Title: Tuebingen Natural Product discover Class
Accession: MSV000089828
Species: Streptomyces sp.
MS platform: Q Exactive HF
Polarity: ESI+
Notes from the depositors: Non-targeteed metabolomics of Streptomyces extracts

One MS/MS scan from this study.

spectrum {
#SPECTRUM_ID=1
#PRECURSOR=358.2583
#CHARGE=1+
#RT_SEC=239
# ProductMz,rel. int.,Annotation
55.055,12,C4H7+
57.070,7,C4H9+
67.055,16,C5H7+
69.071,10,C5H9+
72.045,15,C3H6NO+
74.097,7,C4H12N+
81.070,13,C6H9+
83.086,13,C6H11+
93.070,6,C7H9+
95.086,20,C7H11+
97.102,21,C7H13+
107.086,7,C8H11+
109.101,16,C8H13+
125.096,13,C8H13O+
154.122,7,C9H16NO+
168.138,88,C10H18NO+
170.154,100,C10H20NO+
208.133,16,
210.149,8,C12H20NO2+
219.198,6,
228.159,16,C12H22NO3+
292.226,8,
294.241,6,
304.227,9,
310.238,13,C18H32NO3+ loss of CH4O2
322.237,40,
340.248,24,
358.258,76,C19H36NO5+ (precursor)
}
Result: The ion is C19H36NO5+.
